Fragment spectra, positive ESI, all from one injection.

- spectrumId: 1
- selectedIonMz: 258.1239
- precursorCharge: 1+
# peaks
x=72.081 y=100 <C4H10N+ (loss of C10H6N2O2)> / x=163.122 y=7 / x=169.041 y=5 / x=220.883 y=13 / x=230.969 y=5
x=240.113 y=56 <C14H14N3O+ (loss of H2O)> / x=241.098 y=7 <C14H13N2O2+ (loss of NH3)> / x=258.124 y=78 <precursor>
Interpretation: Likely formula C14H15N3O2 ([M+H]+, ion C14H16N3O2+). RT 2.2 min.

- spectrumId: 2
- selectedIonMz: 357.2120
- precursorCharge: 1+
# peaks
x=57.034 y=28 <C3H5O+> / x=59.050 y=5 <C3H7O+> / x=87.045 y=7 <C4H7O2+> / x=89.060 y=100 <C4H9O2+> / x=101.060 y=35 <C5H9O2+>
x=133.086 y=24 <C6H13O3+> / x=145.086 y=19 <C7H13O3+> / x=151.097 y=4
Interpretation: Likely formula C15H32O9 ([M+H]+, ion C15H33O9+). RT 2.3 min.
Candidates for C15H32O9 [M+H]+, with the chance of each: 1,3-bis[2-[2-(2-hydroxyethoxy)ethoxy]ethoxy]propan-2-ol, OCCOCCOCCOCC(O)COCCOCCOCCO (0.16); something else (0.84)

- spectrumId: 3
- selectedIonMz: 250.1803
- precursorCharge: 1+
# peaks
x=58.066 y=17 <C3H8N+ (loss of C12H16O2)> / x=91.055 y=100 <C7H7+ (loss of C8H17NO2)> / x=158.118 y=32 <C8H16NO2+ (loss of C7H8)> / x=250.180 y=67 <precursor>
Interpretation: Likely formula C15H24NO2 ([M]+, ion C15H24NO2+). RT 2.3 min.
Candidates for C15H24NO2 [M]+, with the chance of each: C[N+](C)(CCCCCC(=O)O)Cc1ccccc1 (in silico) (0.23); something else (0.77)

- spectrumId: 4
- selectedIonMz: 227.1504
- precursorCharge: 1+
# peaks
x=55.055 y=6 <C4H7+ (loss of C6H12N4O2)> / x=70.066 y=7 <C4H8N+ (loss of C6H11N3O2)> / x=72.081 y=17 <C4H10N+ (loss of C6H9N3O2)> / x=83.086 y=5 <C6H11+ (loss of C4H8N4O2)> / x=88.051 y=5
x=97.102 y=11 <C7H13+ (loss of C3H6N4O2)> / x=114.128 y=20 <C7H16N+ (loss of C3H3N3O2)> / x=121.101 y=5 / x=124.112 y=5 <C8H14N+ (loss of C2H5N3O2)> / x=141.139 y=18 <C8H17N2+ (loss of C2H2N2O2)>
x=151.073 y=12 / x=152.094 y=13 <C8H12N2O+•> / x=167.118 y=100 <C9H15N2O+ (loss of CH4N2O)> / x=184.145 y=24 <C9H18N3O+ (loss of HNCO)> / x=211.787 y=5
x=221.904 y=9
Interpretation: Likely formula C10H18N4O2 ([M+H]+, ion C10H19N4O2+). RT 2.4 min.

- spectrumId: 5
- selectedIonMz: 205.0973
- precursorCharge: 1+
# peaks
x=62.945 y=3 / x=119.131 y=4 / x=128.951 y=4 / x=141.114 y=3 / x=145.076 y=3 <C9H9N2+ (loss of C2H4O2)>
x=149.023 y=3 / x=175.087 y=18 <C10H11N2O+ (loss of CH2O)> / x=185.911 y=3 / x=187.088 y=7 <C11H11N2O+ (loss of H2O)> / x=205.098 y=100 <precursor>
Interpretation: Likely formula C11H12N2O2 ([M+H]+, ion C11H13N2O2+). RT 2.4 min.
Candidates for C11H12N2O2 [M+H]+, with the chance of each: 3-hydroxymethylantipyrine, Cn1c(CO)cc(=O)n1-c1ccccc1 (0.07); Cn1c(CCO)nc(=O)c2ccccc21 (in silico) (0.03); something else (0.90)

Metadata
Source given for the study: environmental samples
Mass spectrometer: Q Exactive HF
Preparation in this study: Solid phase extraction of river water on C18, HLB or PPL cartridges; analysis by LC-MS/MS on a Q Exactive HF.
Study design: Comparison of three solid phase extraction sorbents (C18, HLB, PPL) for extracting dissolved organic matter from river water for non-targeted LC-MS/MS. Two water types (RH2O and aH2O) were extracted with each sorbent, alongside blanks and a QC mix.
Sample: extract: C18 solid phase extraction; material: river water dissolved organic matter
Data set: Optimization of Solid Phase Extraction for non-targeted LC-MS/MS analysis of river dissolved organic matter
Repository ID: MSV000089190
